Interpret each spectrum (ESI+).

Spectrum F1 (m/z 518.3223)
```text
335.2476 84
264.2655 133 "C18H34N+"
258.1065 137 "C8H21NO6P+"
186.0774 63
185.0684 95
184.0726 999 "C5H15NO4P+"
125.0012 82
107.0871 57
105.1092 78
104.1062 157 "C5H14NO+"
```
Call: Level 3: LPC 18:3 | C26H48NO7P | [M+H]+. Eluted at 8.1 min.

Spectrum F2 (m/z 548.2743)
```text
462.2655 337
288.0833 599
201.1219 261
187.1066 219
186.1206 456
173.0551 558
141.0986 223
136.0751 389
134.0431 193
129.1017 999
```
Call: Not annotated. Eluted at 4.1 min.

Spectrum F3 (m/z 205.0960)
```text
188.0700 279 "C11H10NO2+"
170.0597 289 "C11H8NO+"
146.0592 999 "C9H8NO+"
144.0799 541 "C10H10N+"
143.0721 434
142.0644 326 "C10H8N+"
132.0803 381 "C9H10N+ (piece *Cc1c[nH]c2ccccc12)"
130.0636 313 "C9H8N+ indolylmethyl (quinolinium)"
118.0645 963 "C8H8N+ (piece *c1c[nH]c2ccccc12)"
115.0530 289 "C9H7+"
```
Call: Level 2: Tryptophan | C11H12N2O2 | [M+H]+ | NC(Cc1c[nH]c2ccccc12)C(=O)O. Eluted at 0.9 min.

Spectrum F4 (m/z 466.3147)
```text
413.2862 253
412.2838 999 "C26H38NO3+"
338.2557 223
337.2520 774 "C24H33O+"
319.2420 501 "C24H31+"
227.1424 373 "C16H19O+"
213.1638 222 "C16H21+"
211.1489 194 "C16H19+"
199.1481 205 "C15H19+"
158.0798 302 "C7H12NO3+"
```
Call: Formula C26H43NO6, ion [M+H]+. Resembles glycocholic acid (CC(CCC(=O)NCC(=O)O)C1CCC2C3C(O)CC4CC(O)CCC4(C)C3CC(O)C12C) but not peak for peak; possibly an isomer. Ambiguous: glycohyocholic acid (CC(CCC(=O)NCC(=O)O)C1CCC2C3C(O)C(O)C4CC(O)CCC4(C)C3CCC12C) fits too. Eluted at 6.2 min.

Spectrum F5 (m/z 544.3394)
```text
544.3390 134 "precursor"
526.3264 43 "C28H49NO6P+"
483.2468 62
258.1088 26
185.0762 58
184.0731 999
125.0002 55 "C2H6O4P+"
104.1067 170 "C5H14NO+"
```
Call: LPC 20:4, C28H50NO7P, [M+H]+; lysophosphatidylcholine by its class-specific fragments. Double-bond position and branching are not determined. Eluted at 8.5 min.

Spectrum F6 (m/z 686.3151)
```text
686.3140 585 "precursor"
399.2413 248
398.2388 999
380.2253 54
301.1850 251 "C13H25N4O4+"
289.0815 52
245.1686 54
244.1641 441 "C11H22N3O3+"
226.1542 86 "C11H20N3O2+"
155.0798 92 "C7H11N2O2+"
```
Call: Likely formula C29H47N7O10S ([M+H]+, ion C29H48N7O10S+). Likely class: Polypeptides. Confidence 0.91. Eluted at 2.4 min.
Possible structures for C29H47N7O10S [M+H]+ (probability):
- CSCCC(NC(C)=O)C(=O)NC(CC(=O)O)C(=O)N1CCCC1C(=O)NCC(=O)N1CCCC1C(=O)NC(CCCCN)C(=O)O (in silico) 21%
- none of these 79%

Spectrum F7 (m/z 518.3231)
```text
518.3243 161 "precursor"
501.3111 35
335.2581 56 "C21H35O3+"
265.2673 39
264.2664 118 "C18H34N+"
258.1047 63
185.0752 82
184.0729 999 "C5H15NO4P+"
124.9984 101 "C2H6O4P+"
104.1059 163 "C5H14NO+"
```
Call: [M+H]+ of LPC 18:3, C26H48NO7P (rule-based lipid annotation). Eluted at 8.1 min.

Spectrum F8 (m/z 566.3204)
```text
566.3202 52 "precursor"
550.3231 70
508.2469 104
507.2468 232 "C25H41NaO7P+"
258.1085 30
185.0763 49
184.0726 999
146.9804 49 "C2H5NaO4P+"
124.9982 74
104.1066 276 "C5H14NO+"
```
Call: The ion is C28H50NNaO7P+. Confidence 1.00. Eluted at 8.5 min.

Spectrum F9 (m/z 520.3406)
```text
520.3403 146 "precursor"
502.3287 41 "C26H49NO6P+"
337.2724 26
258.1100 27
185.0761 55
184.0742 999
124.9998 62 "C2H6O4P+"
104.1069 191 "C5H14NO+"
```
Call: [M+H]+ of LPC 18:2, C26H50NO7P (rule-based lipid annotation). Eluted at 8.4 min.

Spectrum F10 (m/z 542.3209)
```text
542.3187 140 "precursor"
485.2549 39
484.2509 240
483.2474 999 "C23H41NaO7P+"
439.2202 41 "C21H37NaO6P+"
338.2756 41
337.2732 119 "C21H37O3+"
184.0728 335
146.9813 227 "C2H5NaO4P+"
104.1067 205 "C5H14NO+"
```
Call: Likely formula C26H50NO7P ([M+Na]+, ion C26H50NNaO7P+). Confidence 0.98. Eluted at 8.5 min.

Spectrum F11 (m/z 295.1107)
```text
295.1097 159 "precursor"
192.0839 596 "C11H14NS+"
175.0566 256 "C11H11S+"
158.0962 473 "C11H12N+"
149.0412 347 "C9H9S+"
146.0955 689 "C10H12N+"
145.0878 999
134.0957 978 "C9H12N+"
119.0857 200 "C9H11+"
107.0855 241 "C8H11+"
```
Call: Likely formula C14H18N2O3S ([M+H]+, ion C14H19N2O3S+). Confidence 0.98. Eluted at 5.2 min.

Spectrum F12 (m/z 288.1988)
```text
288.1988 285 "precursor"
271.1737 275 "C15H27O2S+"
242.1929 821 "C14H28NS+"
216.1769 140 "C12H26NS+"
208.2050 141 "C14H26N+"
185.2076 192
184.2046 999 "C12H26N+"
109.1025 169
104.9978 157
101.0396 126 "C8H5+"
```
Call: Likely formula C15H29NO2S ([M+H]+, ion C15H30NO2S+). Confidence 0.71. Eluted at 7.6 min.
Possible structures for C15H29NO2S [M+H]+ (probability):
- 2-undecyl-1,3-thiazolidine-4-carboxylic Acid, CCCCCCCCCCCC1NC(C(=O)O)CS1 40%
- none of these 60%

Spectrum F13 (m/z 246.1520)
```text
246.1509 335 "precursor"
230.1269 135
229.1239 373 "C12H21O2S+"
200.1454 725 "C11H22NS+"
166.1591 148 "C11H20N+"
157.1066 170
154.1588 121 "C10H20N+"
143.1619 123
142.1581 999 "C9H20N+"
116.0536 169 "C5H10NS+"
```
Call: Best ion formula, uncertain: C12H24NO2S+. Confidence 0.54. Eluted at 6.0 min.

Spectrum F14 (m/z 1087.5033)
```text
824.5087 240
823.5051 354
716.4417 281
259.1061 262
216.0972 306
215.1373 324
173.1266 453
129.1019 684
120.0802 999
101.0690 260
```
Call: Unknown. Eluted at 8.0 min.

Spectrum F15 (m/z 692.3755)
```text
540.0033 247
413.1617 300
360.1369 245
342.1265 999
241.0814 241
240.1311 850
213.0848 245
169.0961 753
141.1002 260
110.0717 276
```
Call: No confident match or formula. Eluted at 3.0 min.

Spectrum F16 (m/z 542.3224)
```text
542.3211 147 "precursor"
482.2390 62
365.1784 48
269.9366 52
258.1053 52
185.0774 65
184.0721 999 "C5H15NO4P+"
166.0620 90 "C5H13NO3P+"
124.9991 175 "C2H6O4P+"
104.1060 171 "C5H14NO+"
```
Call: Level 3: LPC 20:5 | C28H48NO7P | [M+H]+. Eluted at 8.2 min.

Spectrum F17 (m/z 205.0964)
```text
188.0688 218 "C11H10NO2+"
146.0591 935 "C9H8NO+"
144.0794 437 "C10H10N+"
143.0722 449
142.0658 270 "C10H8N+"
132.0805 236 "C9H10N+ (piece *Cc1c[nH]c2ccccc12)"
130.0641 260 "C9H8N+ indolylmethyl (quinolinium)"
118.0648 999 "C8H8N+ (piece *c1c[nH]c2ccccc12)"
117.0577 225
115.0531 237 "C9H7+"
```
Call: Putatively Tryptophan (C11H12N2O2, [M+H]+): NC(Cc1c[nH]c2ccccc12)C(=O)O. Eluted at 0.9 min.

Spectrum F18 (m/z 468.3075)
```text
468.3080 115 "precursor"
450.3019 40
286.2420 45
285.2393 72 "C17H33O3+"
185.0723 157
184.0729 999 "C5H15NO4P+"
154.9417 45
124.9995 108 "C2H6O4P+"
105.1091 48
104.1072 128 "C5H14NO+"
```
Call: Lipid: LPC 14:0 (C22H46NO7P, [M+H]+). Eluted at 7.9 min.

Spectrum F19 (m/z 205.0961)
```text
188.0700 258 "C11H10NO2+"
170.0586 309 "C11H8NO+"
159.0903 315 "C10H11N2+"
146.0595 999 "C9H8NO+"
144.0797 441 "C10H10N+"
143.0713 520
142.0642 366 "C10H8N+"
130.0648 238 "C9H8N+"
118.0647 966 "C8H8N+"
115.0540 304 "C9H7+"
```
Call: Formula C11H12N2O2, ion [M+H]+. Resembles Tryptophan (NC(Cc1c[nH]c2ccccc12)C(=O)O) but not peak for peak; possibly an isomer. Eluted at 0.8 min.

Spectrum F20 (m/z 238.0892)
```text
238.0888 207 "precursor"
192.0834 200 "C11H14NS+"
158.0954 342 "C11H12N+"
151.0570 210 "C9H11S+"
149.0410 291 "C9H9S+"
146.0945 338
145.0883 737
134.0959 999 "C9H12N+"
119.0854 168 "C9H11+"
107.0851 681 "C8H11+"
```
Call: Likely formula C12H15NO2S ([M+H]+, ion C12H16NO2S+). Confidence 0.98. Eluted at 4.1 min.
Possible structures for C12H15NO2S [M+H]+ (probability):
- 2-(3,4-dimethylphenyl)-1,3-thiazolidine-4-carboxylic acid, Cc1ccc(C2NC(C(=O)O)CS2)cc1C 16%
- 2-(3,5-dimethylphenyl)-1,3-thiazolidine-4-carboxylic acid, Cc1cc(C)cc(C2NC(C(=O)O)CS2)c1 16%
- none of these 68%

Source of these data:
Species: Homo sapiens
Acquired on: maXis
Material: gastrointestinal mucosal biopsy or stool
Method: aqueous extract, maXis
Title: Human dataset
Tags: Human, Gastrointestinal tract
MassIVE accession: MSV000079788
